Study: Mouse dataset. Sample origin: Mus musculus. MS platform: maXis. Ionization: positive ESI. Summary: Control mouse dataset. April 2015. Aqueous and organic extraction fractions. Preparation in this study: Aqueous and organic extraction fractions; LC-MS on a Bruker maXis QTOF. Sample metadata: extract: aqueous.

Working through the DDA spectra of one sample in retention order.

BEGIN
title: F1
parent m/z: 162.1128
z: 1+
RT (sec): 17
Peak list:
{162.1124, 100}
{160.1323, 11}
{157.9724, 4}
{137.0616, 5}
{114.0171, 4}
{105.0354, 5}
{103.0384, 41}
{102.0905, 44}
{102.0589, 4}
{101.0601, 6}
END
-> Composition C7H16NO3+; not identified further. (p = 0.96).
Peaks: m/z 101.0601 C5H9O2+ loss of C2H7NO; m/z 102.0905 C5H12NO+ loss of C2H4O2; m/z 103.0384 C4H7O3+ loss of C3H9N; m/z 162.1124 precursor

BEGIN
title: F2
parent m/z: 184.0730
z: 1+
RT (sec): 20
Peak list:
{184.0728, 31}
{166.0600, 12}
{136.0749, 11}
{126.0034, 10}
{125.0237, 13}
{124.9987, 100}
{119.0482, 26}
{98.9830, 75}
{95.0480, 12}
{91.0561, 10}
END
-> Composition C5H15NO4P+; not identified further. (p = 0.99).
Peaks: m/z 98.9830 H4O4P+ loss of C5H11N; m/z 124.9987 C2H6O4P+ loss of C3H9N; m/z 184.0728 precursor

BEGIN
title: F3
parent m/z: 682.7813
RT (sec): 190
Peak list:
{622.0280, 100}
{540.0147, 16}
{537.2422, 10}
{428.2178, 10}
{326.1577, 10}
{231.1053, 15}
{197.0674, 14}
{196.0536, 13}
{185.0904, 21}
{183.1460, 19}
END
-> No confident match or formula.

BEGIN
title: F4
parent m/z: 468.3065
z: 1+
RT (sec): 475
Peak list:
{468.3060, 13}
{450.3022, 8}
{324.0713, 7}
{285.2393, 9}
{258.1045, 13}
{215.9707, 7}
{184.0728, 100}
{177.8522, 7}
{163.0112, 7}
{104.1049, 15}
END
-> Composition C22H47NO7P+; not identified further. Class: Glycerophospholipids. (p = 0.99).
Peaks: m/z 184.0728 C5H15NO4P+; m/z 285.2393 C17H33O3+ loss of C5H14NO4P; m/z 468.3060 precursor

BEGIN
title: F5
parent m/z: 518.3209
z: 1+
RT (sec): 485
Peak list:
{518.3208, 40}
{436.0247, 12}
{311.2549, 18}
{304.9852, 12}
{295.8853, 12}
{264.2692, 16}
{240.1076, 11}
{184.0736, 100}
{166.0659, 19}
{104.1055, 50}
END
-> Fragments are those of a lysophosphatidylcholine. Mass fits LPC 18:3, C26H48NO7P, as [M+H]+.
Peaks: m/z 104.1055 C5H14NO+; m/z 264.2692 C18H34N+; m/z 311.2549 C19H35O3+; m/z 518.3208 precursor

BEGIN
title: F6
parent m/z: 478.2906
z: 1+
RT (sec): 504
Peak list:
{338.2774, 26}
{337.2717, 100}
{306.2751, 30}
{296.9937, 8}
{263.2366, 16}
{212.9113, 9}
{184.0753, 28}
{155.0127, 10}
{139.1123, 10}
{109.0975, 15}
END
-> Composition C23H45NO7P+; not identified further. Class: Glycerophospholipids. (p = 0.97).
Peaks: m/z 184.0753 C12H10NO+; m/z 263.2366 C18H31O+; m/z 306.2751 C20H36NO+ loss of C3H9O6P; m/z 337.2717 C21H37O3+ loss of C2H8NO4P

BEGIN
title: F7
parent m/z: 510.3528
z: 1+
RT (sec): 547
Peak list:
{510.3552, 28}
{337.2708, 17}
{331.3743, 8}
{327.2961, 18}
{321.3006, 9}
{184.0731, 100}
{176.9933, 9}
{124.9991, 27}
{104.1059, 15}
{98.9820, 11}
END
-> lysophosphatidylcholine; LPC 17:0; C25H52NO7P; [M+H]+.
Peaks: m/z 104.1059 C5H14NO+; m/z 124.9991 C2H6O4P+; m/z 176.9933 C5H6O5P+; m/z 184.0731 C5H15NO4P+; m/z 510.3552 precursor

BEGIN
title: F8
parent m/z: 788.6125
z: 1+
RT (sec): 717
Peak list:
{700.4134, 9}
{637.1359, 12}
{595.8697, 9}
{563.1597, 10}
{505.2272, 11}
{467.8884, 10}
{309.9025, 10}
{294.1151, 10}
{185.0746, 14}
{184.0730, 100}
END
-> Level 3: PC 36:1 | C44H86NO8P | [M+H]+. Only the total of carbons and double bonds is known.
Peaks: m/z 184.0730 C5H15NO4P+
